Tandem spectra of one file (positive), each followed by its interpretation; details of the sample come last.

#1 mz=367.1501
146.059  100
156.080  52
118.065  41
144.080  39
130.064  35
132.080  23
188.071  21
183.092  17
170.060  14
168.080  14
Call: [M+H]+ of C17H22N2O7. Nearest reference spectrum 1-beta-D-Glucopyranosyl-L-tryptophan, NC(Cc1cn(C2OC(CO)C(O)C(O)C2O)c2ccccc12)C(=O)O; the fit is partial, so an isomer is as likely. Class: Nucleoside and nucleotide analogues. Observed at 1.9 min.
Assigned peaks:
- 118.065 C8H8N+
- 130.064 C9H8N+
- 132.080 C9H10N+
- 144.080 C10H10N+
- 146.059 C9H8NO+
- 156.080 C11H10N+
- 168.080 C12H10N+
- 170.060 C11H8NO+
- 183.092 C12H11N2+
- 188.071 C11H10NO2+

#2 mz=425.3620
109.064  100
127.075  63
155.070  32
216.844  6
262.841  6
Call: DINCH, CC(C)CCCCCCOC(=O)C1CCCCC1C(=O)OCCCCCCC(C)C or a close isomer (C26H48O4, [M+H]+). Likely class: Fatty Acyls. (p = 0.90). Observed at 0.3 min.
Assigned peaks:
- 109.064 C7H9O+
- 127.075 C7H11O2+
- 155.070 C8H11O3+
Ranked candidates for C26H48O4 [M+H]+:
- DINCH, CC(C)CCCCCCOC(=O)C1CCCCC1C(=O)OCCCCCCC(C)C: 0.39
- bis(2,6-dimethylheptyl) cyclohexane-1,2-dicarboxylate, CC(C)CCCC(C)COC(=O)C1CCCCC1C(=O)OCC(C)CCCC(C)C: 0.03
- other: 0.58

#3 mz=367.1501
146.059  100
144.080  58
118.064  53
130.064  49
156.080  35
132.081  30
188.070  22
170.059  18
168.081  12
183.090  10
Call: [M+H]+ of C17H22N2O7. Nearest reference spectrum 1-beta-D-Glucopyranosyl-L-tryptophan, NC(Cc1cn(C2OC(CO)C(O)C(O)C2O)c2ccccc12)C(=O)O; the fit is partial, so an isomer is as likely. Compound class: Nucleoside and nucleotide analogues. Observed at 2.0 min.
Assigned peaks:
- 118.064 C8H8N+
- 130.064 C9H8N+
- 132.081 C9H10N+
- 144.080 C10H10N+
- 146.059 C9H8NO+
- 156.080 C11H10N+
- 168.081 C12H10N+
- 170.059 C11H8NO+
- 188.070 C11H10NO2+

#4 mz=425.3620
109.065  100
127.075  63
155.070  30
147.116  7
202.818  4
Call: DINCH, CC(C)CCCCCCOC(=O)C1CCCCC1C(=O)OCCCCCCC(C)C or a close isomer (C26H48O4, [M+H]+). Likely class: Fatty Acyls. (p = 0.90). Observed at 0.5 min.
Assigned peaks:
- 109.065 C7H9O+
- 127.075 C7H11O2+
- 147.116 C11H15+
- 155.070 C8H11O3+
Ranked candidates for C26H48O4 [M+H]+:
- DINCH, CC(C)CCCCCCOC(=O)C1CCCCC1C(=O)OCCCCCCC(C)C: 0.39
- bis(2,6-dimethylheptyl) cyclohexane-1,2-dicarboxylate, CC(C)CCCC(C)COC(=O)C1CCCCC1C(=O)OCC(C)CCCC(C)C: 0.03
- other: 0.58

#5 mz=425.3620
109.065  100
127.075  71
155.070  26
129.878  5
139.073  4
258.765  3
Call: DINCH, CC(C)CCCCCCOC(=O)C1CCCCC1C(=O)OCCCCCCC(C)C or a close isomer (C26H48O4, [M+H]+). Likely class: Fatty Acyls. (p = 0.90). Observed at 0.5 min.
Assigned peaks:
- 109.065 C7H9O+
- 127.075 C7H11O2+
- 155.070 C8H11O3+
Ranked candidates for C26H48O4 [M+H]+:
- DINCH, CC(C)CCCCCCOC(=O)C1CCCCC1C(=O)OCCCCCCC(C)C: 0.39
- bis(2,6-dimethylheptyl) cyclohexane-1,2-dicarboxylate, CC(C)CCCC(C)COC(=O)C1CCCCC1C(=O)OCC(C)CCCC(C)C: 0.03
- other: 0.58

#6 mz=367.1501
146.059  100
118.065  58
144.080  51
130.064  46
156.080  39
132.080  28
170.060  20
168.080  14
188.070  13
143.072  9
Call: [M+H]+ of C17H22N2O7. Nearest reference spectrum 1-beta-D-Glucopyranosyl-L-tryptophan, NC(Cc1cn(C2OC(CO)C(O)C(O)C2O)c2ccccc12)C(=O)O; the fit is partial, so an isomer is as likely. Class: Nucleosides, nucleotides, and analogues / Nucleoside and nucleotide analogues. Observed at 2.1 min.
Assigned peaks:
- 118.065 C8H8N+
- 130.064 C9H8N+
- 132.080 C9H10N+
- 144.080 C10H10N+
- 146.059 C9H8NO+
- 156.080 C11H10N+
- 168.080 C12H10N+
- 170.060 C11H8NO+
- 188.070 C11H10NO2+

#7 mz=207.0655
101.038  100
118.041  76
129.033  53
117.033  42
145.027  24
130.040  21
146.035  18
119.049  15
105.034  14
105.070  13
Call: C11H11O4+; most likely C11H10O4 as [M+H]+. No structure assigned. (p = 0.91). Observed at 1.8 min.
Assigned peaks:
- 101.038 C8H5+
- 105.034 C7H5O+
- 105.070 C8H9+
- 117.033 C8H5O+
- 118.041 C8H6O+•
- 119.049 C8H7O+
- 129.033 C9H5O+
- 130.040 C9H6O+•
- 146.035 C9H6O2+•

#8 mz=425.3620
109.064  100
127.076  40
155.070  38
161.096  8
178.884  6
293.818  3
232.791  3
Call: DINCH, CC(C)CCCCCCOC(=O)C1CCCCC1C(=O)OCCCCCCC(C)C or a close isomer (C26H48O4, [M+H]+). Likely class: Fatty Acyls. (p = 0.90). Observed at 0.5 min.
Assigned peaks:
- 109.064 C7H9O+
- 127.076 C7H11O2+
- 155.070 C8H11O3+
- 161.096 C11H13O+
Ranked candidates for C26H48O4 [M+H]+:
- DINCH, CC(C)CCCCCCOC(=O)C1CCCCC1C(=O)OCCCCCCC(C)C: 0.39
- bis(2,6-dimethylheptyl) cyclohexane-1,2-dicarboxylate, CC(C)CCCC(C)COC(=O)C1CCCCC1C(=O)OCC(C)CCCC(C)C: 0.03
- other: 0.58

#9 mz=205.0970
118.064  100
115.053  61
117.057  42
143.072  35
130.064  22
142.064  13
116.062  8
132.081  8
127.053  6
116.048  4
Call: Putatively Tryptophan (C11H12N2O2, [M+H]+): NC(Cc1c[nH]c2ccccc12)C(=O)O. Belongs to Organoheterocyclic compounds > Indoles and derivatives. Observed at 2.2 min.
Assigned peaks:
- 115.053 C9H7+
- 117.057 C8H7N+•
- 118.064 C8H8N+
- 127.053 C10H7+
- 130.064 C9H8N+ indolylmethyl (quinolinium)
- 132.081 C9H10N+
- 142.064 C10H8N+
- 143.072 C10H9N+•

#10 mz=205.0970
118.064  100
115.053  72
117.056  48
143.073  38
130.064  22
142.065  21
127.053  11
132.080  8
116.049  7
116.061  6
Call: Tryptophan, C11H12N2O2, [M+H]+, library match (level 2). SMILES NC(Cc1c[nH]c2ccccc12)C(=O)O. Compound class: Organoheterocyclic compounds / Indoles and derivatives. Observed at 2.2 min.
Assigned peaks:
- 115.053 C9H7+
- 117.056 C8H7N+•
- 118.064 C8H8N+
- 127.053 C10H7+
- 130.064 C9H8N+ indolylmethyl (quinolinium)
- 132.080 C9H10N+
- 142.065 C10H8N+
- 143.073 C10H9N+•

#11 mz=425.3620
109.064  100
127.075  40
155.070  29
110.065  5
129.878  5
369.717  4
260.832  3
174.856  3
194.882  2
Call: DINCH, CC(C)CCCCCCOC(=O)C1CCCCC1C(=O)OCCCCCCC(C)C or a close isomer (C26H48O4, [M+H]+). Likely class: Fatty Acyls. (p = 0.90). Observed at 0.4 min.
Assigned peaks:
- 109.064 C7H9O+
- 127.075 C7H11O2+
- 155.070 C8H11O3+
Ranked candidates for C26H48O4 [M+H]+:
- DINCH, CC(C)CCCCCCOC(=O)C1CCCCC1C(=O)OCCCCCCC(C)C: 0.38
- bis(2,6-dimethylheptyl) cyclohexane-1,2-dicarboxylate, CC(C)CCCC(C)COC(=O)C1CCCCC1C(=O)OCC(C)CCCC(C)C: 0.03
- other: 0.59

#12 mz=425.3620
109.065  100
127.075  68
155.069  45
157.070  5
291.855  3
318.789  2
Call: DINCH, CC(C)CCCCCCOC(=O)C1CCCCC1C(=O)OCCCCCCC(C)C or a close isomer (C26H48O4, [M+H]+). Likely class: Fatty Acyls. (p = 0.90). Observed at 0.3 min.
Assigned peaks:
- 109.065 C7H9O+
- 127.075 C7H11O2+
- 155.069 C8H11O3+
Ranked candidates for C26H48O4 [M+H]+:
- DINCH, CC(C)CCCCCCOC(=O)C1CCCCC1C(=O)OCCCCCCC(C)C: 0.39
- bis(2,6-dimethylheptyl) cyclohexane-1,2-dicarboxylate, CC(C)CCCC(C)COC(=O)C1CCCCC1C(=O)OCC(C)CCCC(C)C: 0.03
- other: 0.58

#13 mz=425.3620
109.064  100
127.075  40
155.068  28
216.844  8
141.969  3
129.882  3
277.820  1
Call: DINCH, CC(C)CCCCCCOC(=O)C1CCCCC1C(=O)OCCCCCCC(C)C or a close isomer (C26H48O4, [M+H]+). Likely class: Fatty Acyls. (p = 0.90). Observed at 0.4 min.
Assigned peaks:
- 109.064 C7H9O+
- 127.075 C7H11O2+
Ranked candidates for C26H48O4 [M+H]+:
- DINCH, CC(C)CCCCCCOC(=O)C1CCCCC1C(=O)OCCCCCCC(C)C: 0.39
- bis(2,6-dimethylheptyl) cyclohexane-1,2-dicarboxylate, CC(C)CCCC(C)COC(=O)C1CCCCC1C(=O)OCC(C)CCCC(C)C: 0.03
- other: 0.58

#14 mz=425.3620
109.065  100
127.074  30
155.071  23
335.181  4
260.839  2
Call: DINCH, CC(C)CCCCCCOC(=O)C1CCCCC1C(=O)OCCCCCCC(C)C or a close isomer (C26H48O4, [M+H]+). Likely class: Fatty Acyls. (p = 0.90). Observed at 0.5 min.
Assigned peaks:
- 109.065 C7H9O+
- 127.074 C7H11O2+
Ranked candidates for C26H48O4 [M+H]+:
- DINCH, CC(C)CCCCCCOC(=O)C1CCCCC1C(=O)OCCCCCCC(C)C: 0.39
- bis(2,6-dimethylheptyl) cyclohexane-1,2-dicarboxylate, CC(C)CCCC(C)COC(=O)C1CCCCC1C(=O)OCC(C)CCCC(C)C: 0.03
- other: 0.58

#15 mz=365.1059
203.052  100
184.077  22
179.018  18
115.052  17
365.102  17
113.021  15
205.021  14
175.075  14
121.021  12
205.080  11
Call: The ion is C12H22NaO11+. Likely class: Organooxygen compounds. (p = 0.91). Observed at 1.3 min.
Assigned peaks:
- 113.021 C3H6NaO3+
- 175.075 C11H11O2+
- 179.018 C5H7O7+
- 203.052 C6H12NaO6+
- 365.102 C12H22NaO11+ precursor

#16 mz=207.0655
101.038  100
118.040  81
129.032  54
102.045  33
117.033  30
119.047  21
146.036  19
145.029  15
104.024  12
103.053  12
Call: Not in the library, but it fragments like IsoFerulic acid (COc1ccc(C=CC(=O)O)cc1O) offset by +12.0000 = +C. (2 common, 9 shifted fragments) Formula C11H10O4, [M+H]+. Treat the relationship as a lead only. Observed at 1.8 min.
Assigned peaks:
- 101.038 C8H5+
- 102.045 C8H6+•
- 103.053 C8H7+
- 117.033 C8H5O+
- 118.040 C8H6O+•
- 129.032 C9H5O+
- 145.029 C9H5O2+
- 146.036 C9H6O2+•

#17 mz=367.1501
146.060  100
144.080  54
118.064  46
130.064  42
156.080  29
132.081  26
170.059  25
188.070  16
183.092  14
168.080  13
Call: C17H22N2O7, [M+H]+: 1-beta-D-Glucopyranosyl-L-tryptophan or an isomer (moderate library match). NC(Cc1cn(C2OC(CO)C(O)C(O)C2O)c2ccccc12)C(=O)O. Belongs to Nucleosides, nucleotides, and analogues / Nucleoside and nucleotide analogues. Observed at 2.0 min.
Assigned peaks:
- 118.064 C8H8N+
- 130.064 C9H8N+
- 132.081 C9H10N+
- 144.080 C10H10N+
- 146.060 C9H8NO+
- 156.080 C11H10N+
- 168.080 C12H10N+
- 170.059 C11H8NO+
- 183.092 C12H11N2+
- 188.070 C11H10NO2+

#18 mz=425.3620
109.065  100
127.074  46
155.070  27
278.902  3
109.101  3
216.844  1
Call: DINCH, CC(C)CCCCCCOC(=O)C1CCCCC1C(=O)OCCCCCCC(C)C or a close isomer (C26H48O4, [M+H]+). Likely class: Fatty Acyls. (p = 0.90). Observed at 0.6 min.
Assigned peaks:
- 109.065 C7H9O+
- 155.070 C8H11O3+
Ranked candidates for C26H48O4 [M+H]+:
- DINCH, CC(C)CCCCCCOC(=O)C1CCCCC1C(=O)OCCCCCCC(C)C: 0.39
- bis(2,6-dimethylheptyl) cyclohexane-1,2-dicarboxylate, CC(C)CCCC(C)COC(=O)C1CCCCC1C(=O)OCC(C)CCCC(C)C: 0.03
- other: 0.58

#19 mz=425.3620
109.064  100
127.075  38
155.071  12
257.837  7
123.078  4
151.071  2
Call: DINCH, CC(C)CCCCCCOC(=O)C1CCCCC1C(=O)OCCCCCCC(C)C or a close isomer (C26H48O4, [M+H]+). Likely class: Fatty Acyls. (p = 0.90). Observed at 0.6 min.
Assigned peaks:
- 109.064 C7H9O+
- 127.075 C7H11O2+
Ranked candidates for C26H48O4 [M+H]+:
- DINCH, CC(C)CCCCCCOC(=O)C1CCCCC1C(=O)OCCCCCCC(C)C: 0.39
- bis(2,6-dimethylheptyl) cyclohexane-1,2-dicarboxylate, CC(C)CCCC(C)COC(=O)C1CCCCC1C(=O)OCC(C)CCCC(C)C: 0.03
- other: 0.58

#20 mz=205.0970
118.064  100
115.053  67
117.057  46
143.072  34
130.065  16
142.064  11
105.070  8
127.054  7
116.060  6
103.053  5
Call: C11H12N2O2, seen as [M+H]+. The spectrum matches Tryptophan, NC(Cc1c[nH]c2ccccc12)C(=O)O (MSI level 2). Belongs to Organoheterocyclic compounds > Indoles and derivatives. Observed at 2.2 min.
Assigned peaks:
- 103.053 C8H7+
- 105.070 C8H9+
- 115.053 C9H7+
- 117.057 C8H7N+•
- 118.064 C8H8N+
- 127.054 C10H7+
- 130.065 C9H8N+ indolylmethyl (quinolinium)
- 142.064 C10H8N+
- 143.072 C10H9N+•

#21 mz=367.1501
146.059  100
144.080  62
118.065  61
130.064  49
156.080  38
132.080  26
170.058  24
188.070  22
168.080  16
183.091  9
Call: C17H22N2O7, [M+H]+: 1-beta-D-Glucopyranosyl-L-tryptophan or an isomer (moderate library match). c12ccccc1n(C1OC(CO)C(O)C(O)C1O)cc2CC(N)C(=O)O. (Nucleosides, nucleotides, and analogues / Nucleoside and nucleotide analogues). Observed at 1.9 min.
Assigned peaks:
- 118.065 C8H8N+
- 130.064 C9H8N+
- 132.080 C9H10N+
- 144.080 C10H10N+
- 146.059 C9H8NO+
- 156.080 C11H10N+
- 168.080 C12H10N+
- 170.058 C11H8NO+
- 183.091 C12H11N2+
- 188.070 C11H10NO2+

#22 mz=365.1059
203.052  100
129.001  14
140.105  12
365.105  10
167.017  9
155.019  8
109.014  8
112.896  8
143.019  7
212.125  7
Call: The ion is C12H22NaO11+. Likely class: Organooxygen compounds. (p = 0.95). Observed at 1.2 min.
Assigned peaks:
- 143.019 C2H7O7+
- 155.019 C3H7O7+
- 167.017 C4H7O7+
- 203.052 C6H12NaO6+
- 365.105 C12H22NaO11+ precursor

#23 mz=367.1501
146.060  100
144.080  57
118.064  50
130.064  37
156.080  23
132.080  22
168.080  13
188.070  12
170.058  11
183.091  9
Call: Formula C17H22N2O7, ion [M+H]+. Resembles 1-beta-D-Glucopyranosyl-L-tryptophan (NC(Cc1cn(C2OC(CO)C(O)C(O)C2O)c2ccccc12)C(=O)O) but not peak for peak; possibly an isomer. Compound class: Nucleoside and nucleotide analogues. Observed at 2.0 min.
Assigned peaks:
- 118.064 C8H8N+
- 130.064 C9H8N+
- 132.080 C9H10N+
- 144.080 C10H10N+
- 146.060 C9H8NO+
- 156.080 C11H10N+
- 168.080 C12H10N+
- 183.091 C12H11N2+
- 188.070 C11H10NO2+

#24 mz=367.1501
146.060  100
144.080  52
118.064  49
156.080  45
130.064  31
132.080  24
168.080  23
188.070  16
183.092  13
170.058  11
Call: [M+H]+ of C17H22N2O7. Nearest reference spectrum 1-beta-D-Glucopyranosyl-L-tryptophan, C1(n2cc(CC(N)C(=O)O)c3ccccc32)OC(CO)C(O)C(O)C1O; the fit is partial, so an isomer is as likely. Belongs to Nucleosides, nucleotides, and analogues > Nucleoside and nucleotide analogues. Observed at 2.1 min.
Assigned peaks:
- 118.064 C8H8N+
- 132.080 C9H10N+
- 144.080 C10H10N+
- 146.060 C9H8NO+
- 156.080 C11H10N+
- 168.080 C12H10N+
- 183.092 C12H11N2+
- 188.070 C11H10NO2+

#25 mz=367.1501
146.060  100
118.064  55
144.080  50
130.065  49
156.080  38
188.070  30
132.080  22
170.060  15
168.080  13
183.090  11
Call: [M+H]+ of C17H22N2O7. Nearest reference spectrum 1-beta-D-Glucopyranosyl-L-tryptophan, C1(O)C(CO)OC(n2cc(CC(N)C(=O)O)c3ccccc32)C(O)C1O; the fit is partial, so an isomer is as likely. Belongs to Nucleosides, nucleotides, and analogues / Nucleoside and nucleotide analogues. Observed at 1.9 min.
Assigned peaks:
- 118.064 C8H8N+
- 130.065 C9H8N+
- 132.080 C9H10N+
- 144.080 C10H10N+
- 146.060 C9H8NO+
- 156.080 C11H10N+
- 168.080 C12H10N+
- 170.060 C11H8NO+
- 183.090 C12H11N2+
- 188.070 C11H10NO2+

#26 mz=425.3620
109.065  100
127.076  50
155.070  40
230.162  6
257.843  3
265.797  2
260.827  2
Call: DINCH, CC(C)CCCCCCOC(=O)C1CCCCC1C(=O)OCCCCCCC(C)C or a close isomer (C26H48O4, [M+H]+). Likely class: Fatty Acyls. (p = 0.90). Observed at 0.3 min.
Assigned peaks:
- 109.065 C7H9O+
- 155.070 C8H11O3+
Ranked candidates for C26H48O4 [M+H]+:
- DINCH, CC(C)CCCCCCOC(=O)C1CCCCC1C(=O)OCCCCCCC(C)C: 0.39
- bis(2,6-dimethylheptyl) cyclohexane-1,2-dicarboxylate, CC(C)CCCC(C)COC(=O)C1CCCCC1C(=O)OCC(C)CCCC(C)C: 0.03
- other: 0.58

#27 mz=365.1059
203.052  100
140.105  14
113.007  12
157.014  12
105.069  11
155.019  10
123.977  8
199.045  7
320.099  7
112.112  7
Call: The ion is C12H22NaO11+. Likely class: Organooxygen compounds. (p = 0.99). Observed at 1.2 min.
Assigned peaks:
- 105.069 C8H9+
- 113.007 CH5O6+
- 155.019 C3H7O7+
- 157.014 C6H5O5+
- 203.052 C6H12NaO6+

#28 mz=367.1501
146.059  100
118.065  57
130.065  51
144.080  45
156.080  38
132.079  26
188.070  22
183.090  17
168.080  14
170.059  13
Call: Tentative: 1-beta-D-Glucopyranosyl-L-tryptophan (C17H22N2O7, [M+H]+), NC(Cc1cn(C2OC(CO)C(O)C(O)C2O)c2ccccc12)C(=O)O, or a close isomer. (Nucleosides, nucleotides, and analogues > Nucleoside and nucleotide analogues). Observed at 2.0 min.
Assigned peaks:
- 118.065 C8H8N+
- 130.065 C9H8N+
- 144.080 C10H10N+
- 146.059 C9H8NO+
- 156.080 C11H10N+
- 168.080 C12H10N+
- 170.059 C11H8NO+
- 183.090 C12H11N2+
- 188.070 C11H10NO2+

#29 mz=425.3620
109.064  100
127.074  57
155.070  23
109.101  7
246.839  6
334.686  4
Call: DINCH, CC(C)CCCCCCOC(=O)C1CCCCC1C(=O)OCCCCCCC(C)C or a close isomer (C26H48O4, [M+H]+). Likely class: Fatty Acyls. (p = 0.90). Observed at 0.3 min.
Assigned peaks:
- 109.064 C7H9O+
- 109.101 C8H13+
- 127.074 C7H11O2+
- 155.070 C8H11O3+
Ranked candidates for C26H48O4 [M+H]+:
- DINCH, CC(C)CCCCCCOC(=O)C1CCCCC1C(=O)OCCCCCCC(C)C: 0.39
- bis(2,6-dimethylheptyl) cyclohexane-1,2-dicarboxylate, CC(C)CCCC(C)COC(=O)C1CCCCC1C(=O)OCC(C)CCCC(C)C: 0.03
- other: 0.58

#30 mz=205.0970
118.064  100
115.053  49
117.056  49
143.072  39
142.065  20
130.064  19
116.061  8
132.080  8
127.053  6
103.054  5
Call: C11H12N2O2, seen as [M+H]+. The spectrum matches Tryptophan, NC(Cc1c[nH]c2ccccc12)C(=O)O (MSI level 2). Regioisomers cannot be ruled out by MS2. (Organoheterocyclic compounds / Indoles and derivatives). Observed at 2.2 min.
Assigned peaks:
- 103.054 C8H7+
- 115.053 C9H7+
- 117.056 C8H7N+•
- 118.064 C8H8N+
- 127.053 C10H7+
- 130.064 C9H8N+ indolylmethyl (quinolinium)
- 132.080 C9H10N+
- 142.065 C10H8N+
- 143.072 C10H9N+•

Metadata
Sample origin: Oldenlandia diffusa
MS platform: 6545 Q-TOF LC/MS
Preparation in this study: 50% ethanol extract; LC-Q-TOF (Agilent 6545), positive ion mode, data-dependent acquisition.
Sample metadata: material: herbal medicine (traditional Chinese medicine) extract; extract: 50% ethanol
Title: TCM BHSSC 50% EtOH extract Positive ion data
Keywords: TCM, 50% EtOH extract
